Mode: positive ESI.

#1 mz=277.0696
intense: 259.059 [C14H11O5+ (H2O lost)], 231.064 [C13H11O4+ (CH2O2 lost)], 123.044 [C7H7O2+ (C7H6O4 lost)], 139.039 [C7H7O3+ (C7H6O3 lost)], 203.070 [C12H11O3+ (C2H2O3 lost)], 209.080. moderate: 277.070 [precursor], 165.090, 233.080 [C13H13O4+ (CO2 lost)], 246.083, 235.095, 81.070 [C6H9+ (C8H4O6 lost)], 217.085, 163.147, 107.085, 175.075 [C11H11O2+ (C3H2O4 lost)], 249.024, 93.070 [C7H9+ (C7H4O6 lost)], 183.101, 205.085 [C12H13O3+ (C2O3 lost)], 95.085, 86.060, 123.116, 193.049 [C10H9O4+ (C4H4O2 lost)], 269.033, 109.101, 67.054 [C5H7+], 105.033 [C7H5O+ (C7H8O5 lost)].
ID: Likely formula C14H12O6 ([M+H]+, ion C14H13O6+). Retention time: 200 s.
Possible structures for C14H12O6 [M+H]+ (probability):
  0.15 2-(3,4-dihydroxyphenyl)-1-(2,4,6-trihydroxyphenyl)ethanone, O=C(Cc1ccc(O)c(O)c1)c1c(O)cc(O)cc1O
  0.09 teadenol A, C=C1C=C(C(=O)O)OC2Cc3c(O)cc(O)cc3OC12
  0.76 none of these

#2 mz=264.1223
intense: 159.080 [C11H11O+ (C3H7NO3 lost)], 187.075 [C12H11O2+ (C2H7NO2 lost)], 176.106 [C11H14NO+ (C3H4O3 lost)]. moderate: 246.112 [C14H16NO3+ (H2O lost)], 158.096 [C11H12N+ (C3H6O4 lost)], 200.106 [C13H14NO+ (CH2O2 + H2O lost)], 218.117 [C13H16NO2+ (CH2O2 lost)], 169.064 [C12H9O+ (C2H9NO3 lost)]. faint: 141.069 [C11H9+ (C3H9NO4 lost)], 160.083, 143.085 [C11H11+ (C3H7NO4 lost)], 204.101 [C12H14NO2+ (C2H4O2 lost)], 131.085 [C10H11+ (C4H7NO4 lost)], 188.078, 60.044, 72.044, 133.064, 222.112, 123.044, 177.110, 264.123 [precursor].
ID: Likely formula C14H17NO4 ([M+H]+, ion C14H18NO4+). Class: Carboxylic acids and derivatives. Retention time: 200 s.

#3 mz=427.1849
intense: 158.096 [C11H12N+], 118.065 [C8H8N+], 187.075 [C12H11O2+], 188.070 [C11H10NO2+], 206.081 [C11H12NO3+], 204.101 [C12H14NO2+]. moderate: 164.070 [C9H10NO2+], 169.064 [C12H9O+], 146.060 [C9H8NO+], 409.175 [C23H25N2O5+ (H2O lost)], 141.069 [C11H9+], 143.085 [C11H11+]. faint: 176.106 [C11H14NO+], 159.099, 120.080 [C8H10N+], 119.068, 205.105, 160.075, 162.091, 189.074, 207.084, 136.075, 186.091, 128.062, 222.112, 160.111, 159.080.
ID: Likely formula C23H26N2O6 ([M+H]+, ion C23H27N2O6+). Class: Carboxylic acids and derivatives. Retention time: 201 s.

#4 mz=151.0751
intense: 67.018 [C4H3O+ (C5H8O lost)], 151.075 [precursor], 81.070 [C6H9+ (C3H2O2 lost)], 110.060, 127.039, 105.070 [C8H9+ (CH2O2 lost)]. moderate: 109.064 [C7H9O+ (C2H2O lost)], 69.033 [C4H5O+ (C5H6O lost)], 95.085 [C7H11+ (C2O2 lost)], 79.054 [C6H7+ (C3H4O2 lost)], 123.080 [C8H11O+ (CO lost)], 133.064 [C9H9O+ (H2O lost)], 67.054 [C5H7+ (C4H4O2 lost)], 109.028 [C6H5O2+ (C3H6 lost)]. faint: 95.049 [C6H7O+ (C3H4O lost)], 91.054 [C7H7+ (C2H4O2 lost)], 123.044 [C7H7O2+ (C2H4 lost)], 107.085 [C8H11+ (CO2 lost)], 93.070 [C7H9+ (C2H2O2 lost)], 133.101, 84.055, 65.039, 109.101, 81.033, 88.004, 88.023, 103.054, 68.021.
ID: Ion formula C9H11O2+; adduct and structure open. Retention time: 202 s.

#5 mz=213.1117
intense: 171.065 [C8H11O4+ (C3H6 lost)], 172.096. moderate: 71.049 [C4H7O+ (C7H10O3 lost)], 153.054 [C8H9O3+ (C3H8O lost)], 195.065, 57.070 [C4H9+ (C7H8O4 lost)], 125.059 [C7H9O2+ (C4H8O2 lost)]. faint: 170.081, 195.101 [C11H15O3+ (H2O lost)], 69.033 [C4H5O+ (C7H12O3 lost)], 83.049 [C5H7O+ (C6H10O3 lost)], 139.039 [C7H7O3+ (C4H10O lost)], 213.110 [precursor], 127.039 [C6H7O3+ (C5H10O lost)], 111.044 [C6H7O2+ (C5H10O2 lost)], 85.065 [C5H9O+ (C6H8O3 lost)], 172.069, 181.086 [C10H13O3+ (CH4O lost)], 140.034, 86.096, 111.080 [C7H11O+ (C4H6O3 lost)], 139.075 [C8H11O2+ (C3H6O2 lost)], 84.052, 163.075, 97.064, 151.074, 81.070, 107.085.
ID: Likely formula C11H16O4 ([M+H]+, ion C11H17O4+). Retention time: 202 s.

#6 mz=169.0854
intense: 169.085 [precursor], 151.075 [C9H11O2+ (H2O lost)]. moderate: 127.039 [C6H7O3+ (C3H6 lost)], 85.028 [C4H5O2+ (C5H8O lost)]. faint: 109.064 [C7H9O+ (C2H4O2 lost)], 127.075 [C7H11O2+ (C2H2O lost)], 81.070 [C6H9+ (C3H4O3 lost)], 152.078, 67.018 [C4H3O+ (C5H10O2 lost)], 109.028 [C6H5O2+ (C3H8O lost)], 69.033, 150.063, 95.085, 123.080, 123.044.
ID: Likely formula C9H12O3 ([M+H]+, ion C9H13O3+). Retention time: 205 s.
Possible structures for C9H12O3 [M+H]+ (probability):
  0.21 5-acetyl-2,6-dimethyl-2,3-dihydropyran-4-one, CC(=O)C1=C(C)OC(C)CC1=O
  0.12 2-acetyl-3-hydroxy-5-methylcyclohex-2-en-1-one, CC(=O)C1=C(O)CC(C)CC1=O
  0.67 none of these

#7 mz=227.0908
intense: 227.091 [precursor], 183.065 [C9H11O4+ (C2H4O lost)], 151.075 [C9H11O2+ (C2H4O3 lost)]. moderate: 167.070 [C9H11O3+ (C2H4O2 lost)], 209.080 [C11H13O4+ (H2O lost)], 141.054 [C7H9O3+ (C4H6O2 lost)], 165.054 [C9H9O3+ (C2H6O2 lost)], 183.100, 123.044 [C7H7O2+ (C4H8O3 lost)]. faint: 167.033 [C8H7O4+ (C3H8O lost)], 177.054 [C10H9O3+ (CH6O2 lost)], 125.059 [C7H9O2+ (C4H6O3 lost)], 184.068, 137.059 [C8H9O2+ (C3H6O3 lost)], 171.028 [C7H7O5+ (C4H8 lost)], 67.018, 109.028, 127.039, 139.075, 109.064, 170.057, 153.054, 69.033, 125.023, 163.075, 143.034, 191.070, 99.044.
ID: Likely formula C11H14O5 ([M+H]+, ion C11H15O5+). Retention time: 208 s.
Possible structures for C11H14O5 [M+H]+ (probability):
  0.15 pyrenocine B, COc1cc(=O)oc(C)c1C(=O)CC(C)O
  0.05 Isochlamydosporol, COc1cc(=O)oc2c1C(O)OC(C)C2C
  0.80 none of these

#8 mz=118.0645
intense: 118.065 [precursor], 91.054 [C7H7+ (HCN lost)]. moderate: 95.049, 72.081, 53.039 [C4H5+ (C4H3N lost)]. faint: 105.045, 59.073, 58.065, 115.054, 100.112, 60.044, 55.054, 70.071, 77.038, 103.054, 100.075, 79.054, 57.070, 104.062.
ID: Ion formula C8H8N+; adduct and structure open. Retention time: 208 s.

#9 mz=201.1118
intense: 127.039 [C6H7O3+ (C4H10O lost)], 183.101 [C10H15O3+ (H2O lost)]. moderate: 57.034 [C3H5O+ (C7H12O3 lost)], 97.101 [C7H13+ (C3H4O4 lost)]. faint: 137.096 [C9H13O+ (CH2O2 + H2O lost)], 115.039 [C5H7O3+ (C5H10O lost)], 127.075 [C7H11O2+ (C3H6O2 lost)], 109.028 [C6H5O2+ (C4H12O2 lost)], 165.091 [C10H13O2+ (2 H2O lost)], 55.054 [C4H7+ (C6H10O4 lost)], 184.105, 201.111 [precursor], 139.111, 57.070, 95.085, 69.070, 128.042, 141.054, 109.101, 71.049, 81.033.
ID: Likely formula C10H16O4 ([M+H]+, ion C10H17O4+). Retention time: 210 s.

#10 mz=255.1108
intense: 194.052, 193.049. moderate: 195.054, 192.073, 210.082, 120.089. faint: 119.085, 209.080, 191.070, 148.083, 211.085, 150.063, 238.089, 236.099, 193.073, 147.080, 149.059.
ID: Unknown. Retention time: 210 s.

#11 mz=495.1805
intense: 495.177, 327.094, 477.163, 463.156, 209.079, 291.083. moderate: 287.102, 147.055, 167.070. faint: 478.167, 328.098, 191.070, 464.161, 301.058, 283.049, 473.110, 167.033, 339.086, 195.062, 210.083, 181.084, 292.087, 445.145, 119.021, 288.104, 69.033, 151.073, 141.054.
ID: No annotation. Retention time: 211 s.

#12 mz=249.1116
intense: 209.080 [C11H13O4+ (C3H4 lost)], 249.111 [precursor]. moderate: 189.091 [C12H13O2+ (C2H4O2 lost)], 221.080 [C12H13O4+ (C2H4 lost)], 231.101 [C14H15O3+ (H2O lost)], 203.106 [C13H15O2+ (CH2O2 lost)], 123.044 [C7H7O2+ (C7H10O2 lost)], 135.044 [C8H7O2+ (C6H10O2 lost)], 69.033 [C4H5O+ (C10H12O3 lost)], 191.070 [C11H11O3+ (C3H6O lost)]. faint: 147.080 [C10H11O+ (C4H6O3 lost)], 163.075 [C10H11O2+ (C4H6O2 lost)], 81.033 [C5H5O+ (C9H12O3 lost)], 161.096 [C11H13O+ (C3H4O3 lost)], 205.084, 135.080 [C9H11O+ (C5H6O3 lost)], 105.070 [C8H9+ (C6H8O4 lost)], 149.059 [C9H9O2+ (C5H8O2 lost)], 133.064 [C9H9O+ (C5H8O3 lost)], 125.059, 165.090, 203.070, 213.091, 177.054, 123.080, 171.080, 185.095, 175.075.
ID: Ion formula C14H17O4+; adduct and structure open. Retention time: 214 s.

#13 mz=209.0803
intense: 209.080 [precursor], 69.033 [C4H5O+ (C7H8O3 lost)], 123.044 [C7H7O2+ (C4H6O2 lost)]. moderate: 191.070 [C11H11O3+ (H2O lost)], 163.075 [C10H11O2+ (CH2O2 lost)], 135.080 [C9H11O+ (C2H2O3 lost)], 105.070 [C8H9+ (C3H4O4 lost)], 149.059 [C9H9O2+ (C2H4O2 lost)], 133.064 [C9H9O+ (C2H4O3 lost)]. faint: 165.091 [C10H13O2+ (CO2 lost)], 159.044 [C10H7O2+ (CH6O2 lost)], 177.054 [C10H9O3+ (CH4O lost)], 123.080 [C8H11O+ (C3H2O3 lost)], 135.044 [C8H7O2+ (C3H6O2 lost)], 119.085 [C9H11+ (C2H2O4 lost)], 131.049 [C9H7O+ (C2H6O3 lost)], 103.054 [C8H7+ (C3H6O4 lost)], 137.096 [C9H13O+ (C2O3 lost)], 121.065 [C8H9O+ (C3H4O3 lost)], 167.070 [C9H11O3+ (C2H2O lost)], 150.067, 147.080 [C10H11O+ (CH2O3 lost)], 91.054 [C7H7+ (C4H6O4 lost)], 181.086 [C10H13O3+ (CO lost)], 122.072, 93.070 [C7H9+ (C4H4O4 lost)], 79.054 [C6H7+ (C5H6O4 lost)], 108.057.
ID: Ion formula C11H13O4+; adduct and structure open. Retention time: 215 s.

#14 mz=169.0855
intense: 169.085 [precursor], 151.075 [C9H11O2+ (H2O lost)], 127.039 [C6H7O3+ (C3H6 lost)]. moderate: 85.028 [C4H5O2+ (C5H8O lost)], 69.033 [C4H5O+ (C5H8O2 lost)]. faint: 109.065 [C7H9O+ (C2H4O2 lost)], 81.070 [C6H9+ (C3H4O3 lost)], 127.075 [C7H11O2+ (C2H2O lost)], 152.079, 105.070 [C8H9+ (CH2O2 + H2O lost)], 67.018 [C4H3O+ (C5H10O2 lost)], 123.080 [C8H11O+ (CH2O2 lost)], 95.085 [C7H11+ (C2H2O3 lost)], 109.028 [C6H5O2+ (C3H8O lost)], 79.054, 123.044, 60.991, 58.995, 150.063, 133.065, 109.101, 151.040, 141.054, 99.006, 133.101, 127.002, 106.073, 123.117.
ID: Likely formula C9H12O3 ([M+H]+, ion C9H13O3+). Retention time: 215 s.
Possible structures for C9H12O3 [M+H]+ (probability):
  0.21 5-acetyl-2,6-dimethyl-2,3-dihydropyran-4-one, CC(=O)C1=C(C)OC(C)CC1=O
  0.12 2-acetyl-3-hydroxy-5-methylcyclohex-2-en-1-one, CC(=O)C1=C(O)CC(C)CC1=O
  0.67 none of these

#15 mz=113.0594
intense: 113.059 [precursor], 69.033 [C4H5O+ (C2H4O lost)]. moderate: 96.081. faint: 67.054 [C5H7+ (CH2O2 lost)], 70.065, 70.029, 79.054, 68.049, 95.049 [C6H7O+ (H2O lost)], 69.070 [C5H9+ (CO2 lost)], 96.008, 71.049 [C4H7O+ (C2H2O lost)], 70.037, 95.085, 72.081, 97.065, 86.060, 72.937, 85.065, 53.002.
ID: Ion formula C6H9O2+; adduct and structure open. Retention time: 216 s.
Possible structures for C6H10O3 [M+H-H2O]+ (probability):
  0.39 (Hydroxyethyl)methacrylate, C=C(C)C(=O)OCCO
  0.61 none of these

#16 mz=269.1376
intense: 269.137 [precursor], 209.117 [C12H17O3+ (C2H4O2 lost)], 225.111 [C12H17O4+ (C2H4O lost)]. moderate: 251.127 [C14H19O4+ (H2O lost)], 207.101 [C12H15O3+ (C2H6O2 lost)], 224.104 [C12H16O4+•], 181.085 [C10H13O3+ (C4H8O2 lost)], 113.059 [C6H9O2+ (C8H12O3 lost)], 165.091 [C10H13O2+ (C4H8O3 lost)], 147.080 [C10H11O+ (C4H10O4 lost)], 192.078 [C11H12O3+•], 139.075 [C8H11O2+ (C6H10O3 lost)], 141.054 [C7H9O3+ (C7H12O2 lost)], 111.080 [C7H11O+ (C7H10O4 lost)]. faint: 233.117 [C14H17O3+ (2 H2O lost)], 179.106 [C11H15O2+ (C3H6O3 lost)], 167.070 [C9H11O3+ (C5H10O2 lost)], 139.039 [C7H7O3+ (C7H14O2 lost)], 177.089, 205.122 [C13H17O2+ (CH2O2 + H2O lost)], 163.073, 123.080 [C8H11O+ (C6H10O4 lost)], 209.081 [C11H13O4+ (C3H8O lost)], 191.106 [C12H15O2+ (C2H6O3 lost)], 131.085 [C10H11+ (C4H10O5 lost)], 149.096 [C10H13O+ (C4H8O4 lost)], 193.085 [C11H13O3+ (C3H8O2 lost)], 137.096 [C9H13O+ (C5H8O4 lost)].
ID: Ion formula C14H21O5+; adduct and structure open. Retention time: 217 s.

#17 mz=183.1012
intense: 183.101 [precursor], 151.075 [C9H11O2+ (CH4O lost)], 72.081, 100.075. moderate: 123.044 [C7H7O2+ (C3H8O lost)], 57.070 [C4H9+ (C6H6O3 lost)]. faint: 165.091 [C10H13O2+ (H2O lost)], 156.138, 111.044 [C6H7O2+ (C4H8O lost)], 127.039 [C6H7O3+ (C4H8 lost)], 95.049 [C6H7O+ (C4H8O2 lost)], 141.054 [C7H9O3+ (C3H6 lost)], 83.049 [C5H7O+ (C5H8O2 lost)], 139.075 [C8H11O2+ (C2H4O lost)], 113.963, 165.054, 55.054 [C4H7+ (C6H8O3 lost)], 109.028 [C6H5O2+ (C4H10O lost)], 152.078, 67.054 [C5H7+ (C5H8O3 lost)], 125.059 [C7H9O2+ (C3H6O lost)], 95.085 [C7H11+ (C3H4O3 lost)], 67.018 [C4H3O+ (C6H12O2 lost)], 109.065 [C7H9O+ (C3H6O2 lost)], 137.096 [C9H13O+ (CH2O2 lost)], 123.080 [C8H11O+ (C2H4O2 lost)], 93.070 [C7H9+ (C3H6O3 lost)], 99.044 [C5H7O2+ (C5H8O lost)].
ID: Ion formula C10H15O3+; adduct and structure open. Retention time: 219 s.

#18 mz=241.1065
intense: 241.106 [precursor]. moderate: 59.049 [C3H7O+ (C9H10O4 lost)], 123.044 [C7H7O2+ (C5H10O3 lost)], 209.080 [C11H13O4+ (CH4O lost)], 167.033 [C8H7O4+ (C4H10O lost)], 165.054 [C9H9O3+ (C3H8O2 lost)], 155.070 [C8H11O3+ (C4H6O2 lost)], 183.065 [C9H11O4+ (C3H6O lost)]. faint: 141.054 [C7H9O3+ (C5H8O2 lost)], 169.049 [C8H9O4+ (C4H8O lost)], 89.059 [C4H9O2+ (C8H8O3 lost)], 191.070 [C11H11O3+ (CH6O2 lost)], 137.023 [C7H5O3+ (C5H12O2 lost)], 125.023 [C6H5O3+ (C6H12O2 lost)], 153.054 [C8H9O3+ (C4H8O2 lost)], 167.070 [C9H11O3+ (C3H6O2 lost)], 151.039 [C8H7O3+ (C4H10O2 lost)], 69.033 [C4H5O+ (C8H12O4 lost)], 181.049 [C9H9O4+ (C3H8O lost)], 99.044 [C5H7O2+ (C7H10O3 lost)], 177.054 [C10H9O3+ (C2H8O2 lost)], 95.049 [C6H7O+ (C6H10O4 lost)], 163.075 [C10H11O2+ (C2H6O3 lost)], 210.084, 73.065 [C4H9O+ (C8H8O4 lost)], 149.059 [C9H9O2+ (C3H8O3 lost)], 135.080, 113.059.
ID: Likely formula C12H16O5 ([M+H]+, ion C12H17O5+). Retention time: 220 s.
Possible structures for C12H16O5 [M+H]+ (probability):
  0.06 Pyrenocine E, COc1cc(=O)oc(C)c1C(=O)CC(C)OC
  0.06 5-methoxycochlione B, COC1C2=C(OC(C)(C)CC2=O)C2OC2C1O
  0.88 none of these

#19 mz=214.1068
intense: 153.054 [C8H9O3+ (C2H7NO lost)], 172.096 [C8H14NO3+ (C2H2O lost)]. moderate: 154.058, 214.106 [precursor], 171.065 [C8H11O4+ (C2H5N lost)], 151.075 [C9H11O2+ (CH5NO2 lost)], 197.080 [C10H13O4+ (NH3 lost)], 57.070 [C4H9+ (C6H7NO4 lost)]. faint: 86.096 [C5H12N+ (C5H4O4 lost)], 196.096 [C10H14NO3+ (H2O lost)], 85.065 [C5H9O+ (C5H7NO3 lost)], 125.059 [C7H9O2+ (C3H7NO2 lost)], 111.044 [C6H7O2+ (C4H9NO2 lost)], 140.034 [C6H6NO3+ (C4H10O lost)], 195.065, 195.101, 95.085, 173.100, 69.070, 81.070, 153.089, 71.049, 172.068, 139.039, 97.064, 139.073, 69.033, 111.080.
ID: Ion formula C10H16NO4+; adduct and structure open. Retention time: 223 s.

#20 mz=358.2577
intense: 358.258 [precursor], 258.169 [C13H24NO4+ (C6H12O lost)]. moderate: 218.138 [C10H20NO4+ (C9H16O lost)], 101.023 [C4H5O3+], 201.112 [C10H17O4+ (C9H19NO lost)]. faint: 259.173, 85.065 [C5H9O+], 145.049 [C6H9O4+], 84.081 [C5H10N+], 102.091 [C5H12NO+], 123.116 [C9H15+], 184.169 [C11H22NO+ (C8H14O4 lost)], 144.065 [C6H10NO3+], 57.070, 81.070.
ID: Likely formula C19H35NO5 ([M+H]+, ion C19H36NO5+). Retention time: 223 s.
Possible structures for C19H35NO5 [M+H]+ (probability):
  0.20 CCCCOC(=O)CCC(=O)OCCN1C(C)(C)CC(O)CC1(C)C (in silico)
  0.03 CC(C)COC(=O)CCC(=O)OCCN1C(C)(C)CC(O)CC1(C)C (in silico)
  0.77 none of these

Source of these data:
Species: Alternaria
Mass spectrometer: Q Exactive
Study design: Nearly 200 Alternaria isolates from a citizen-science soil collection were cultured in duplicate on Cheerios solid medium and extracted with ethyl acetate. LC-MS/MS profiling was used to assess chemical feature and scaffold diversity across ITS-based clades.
Time: 3 weeks
Method: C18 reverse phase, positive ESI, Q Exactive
Material: fungal culture extract
Extract: ethyl acetate
Title: Chemical and Genetic Fungal Diversity
Repository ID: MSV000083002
